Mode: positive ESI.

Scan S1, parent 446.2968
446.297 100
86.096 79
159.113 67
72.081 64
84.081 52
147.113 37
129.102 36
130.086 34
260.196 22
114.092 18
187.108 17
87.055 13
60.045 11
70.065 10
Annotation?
C20H40N5O6+; most likely C20H39N5O6 as [M+H]+. No structure assigned. Likely class: Polypeptides. RT = 155 s.
Peak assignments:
- m/z 60.045 C2H6NO+
- m/z 70.065 C4H8N+
- m/z 72.081 C4H10N+
- m/z 84.081 C5H10N+
- m/z 86.096 C5H12N+
- m/z 87.055 C3H7N2O+
- m/z 114.092 C6H12NO+
- m/z 129.102 C6H13N2O+
- m/z 130.086 C6H12NO2+
- m/z 147.113 C6H15N2O2+
- m/z 159.113 C7H15N2O2+
- m/z 187.108 C8H15N2O3+
- m/z 260.196 C12H26N3O3+
- m/z 446.297 C20H40N5O6+ (precursor)

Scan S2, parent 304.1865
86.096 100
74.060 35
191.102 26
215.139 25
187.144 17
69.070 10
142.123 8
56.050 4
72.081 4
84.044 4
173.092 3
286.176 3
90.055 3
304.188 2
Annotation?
C13H26N3O5+; most likely C13H25N3O5 as [M+H]+. No structure assigned. Likely class: Polypeptides. RT = 164 s.
Peak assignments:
- m/z 56.050 C3H6N+
- m/z 69.070 C5H9+
- m/z 72.081 C4H10N+
- m/z 74.060 C3H8NO+
- m/z 84.044 C4H6NO+
- m/z 86.096 C5H12N+
- m/z 142.123 C8H16NO+
- m/z 187.144 C9H19N2O2+
- m/z 191.102 C7H15N2O4+
- m/z 215.139 C10H19N2O3+ (C3H7NO2 lost)
- m/z 304.188 C13H26N3O5+ (precursor)
Ranked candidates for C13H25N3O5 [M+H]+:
- Ile-Thr-Ala, CCC(C)C(N)C(=O)NC(C(=O)NC(C)C(=O)O)C(C)O, p=0.45
- Leu-Thr-Ala, CC(C)CC(N)C(=O)NC(C(=O)NC(C)C(=O)O)C(C)O, p=0.06
- something else, p=0.49

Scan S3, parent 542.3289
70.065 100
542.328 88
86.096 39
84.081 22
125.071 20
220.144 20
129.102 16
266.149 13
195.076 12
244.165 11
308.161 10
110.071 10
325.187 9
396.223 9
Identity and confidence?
C24H44N7O7+; most likely C24H43N7O7 as [M+H]+. No structure assigned. Likely class: Polypeptides. RT = 159 s.
Peak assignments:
- m/z 70.065 C4H8N+
- m/z 84.081 C5H10N+
- m/z 86.096 C5H12N+
- m/z 110.071 C5H8N3+
- m/z 125.071 C6H9N2O+
- m/z 129.102 C6H13N2O+
- m/z 195.076 C9H11N2O3+
- m/z 220.144 C12H18N3O+
- m/z 244.165 C11H22N3O3+
- m/z 266.149 C13H20N3O3+
- m/z 308.161 C15H22N3O4+
- m/z 325.187 C15H25N4O4+
- m/z 396.223 C18H30N5O5+
- m/z 542.328 C24H44N7O7+ (precursor)
Ranked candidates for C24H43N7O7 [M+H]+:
- CC(C)CC(NC(=O)C1CCCN1C(=O)C(N)CC(N)=O)C(=O)NC(C)C(=O)NC(CCCCN)C(=O)O (in silico), p=0.15
- something else, p=0.85

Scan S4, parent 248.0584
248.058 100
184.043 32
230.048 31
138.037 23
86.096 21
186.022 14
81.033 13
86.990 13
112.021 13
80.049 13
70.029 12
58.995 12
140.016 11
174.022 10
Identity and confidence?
Composition C9H14NO5S+; not identified further. RT = 154 s.
Peak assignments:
- m/z 58.995 C2H3S+
- m/z 70.029 C3H4NO+
- m/z 80.049 C5H6N+
- m/z 81.033 C5H5O+
- m/z 86.096 C5H12N+
- m/z 86.990 C3H3OS+
- m/z 112.021 C5H6NS+
- m/z 138.037 C7H8NS+
- m/z 140.016 C6H6NOS+
- m/z 174.022 C6H8NO3S+ (C3H6O2 lost)
- m/z 184.043 C8H10NO2S+ (CH2O2 + H2O lost)
- m/z 186.022 C7H8NO3S+ (C2H6O2 lost)
- m/z 230.048 C9H12NO4S+ (H2O lost)
- m/z 248.058 C9H14NO5S+ (precursor)

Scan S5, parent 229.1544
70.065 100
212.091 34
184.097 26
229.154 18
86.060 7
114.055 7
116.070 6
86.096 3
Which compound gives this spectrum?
C11H21N2O3+; most likely C11H20N2O3 as [M+H]+. No structure assigned. Likely class: Carboxylic acids and derivatives. RT = 154 s.
Peak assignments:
- m/z 70.065 C4H8N+
- m/z 86.060 C4H8NO+
- m/z 114.055 C5H8NO2+
- m/z 116.070 C5H10NO2+
- m/z 184.097 C9H14NO3+ (C2H7N lost)
- m/z 229.154 C11H21N2O3+ (precursor)
Ranked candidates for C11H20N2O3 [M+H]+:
- 1-(6-aminohexanoyl)pyrrolidine-2-carboxylic acid, NCCCCCC(=O)N1CCCC1C(=O)O (in silico), p=0.10
- something else, p=0.90

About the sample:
Sample origin: Mus musculus
Mass spectrometer: Q Exactive
Study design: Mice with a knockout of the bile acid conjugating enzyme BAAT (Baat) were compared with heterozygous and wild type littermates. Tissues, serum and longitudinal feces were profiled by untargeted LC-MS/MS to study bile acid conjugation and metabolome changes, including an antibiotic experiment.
Extract: 70% methanol
Material: cecum
Data set: BAAT knockout mouse metabolome
Repository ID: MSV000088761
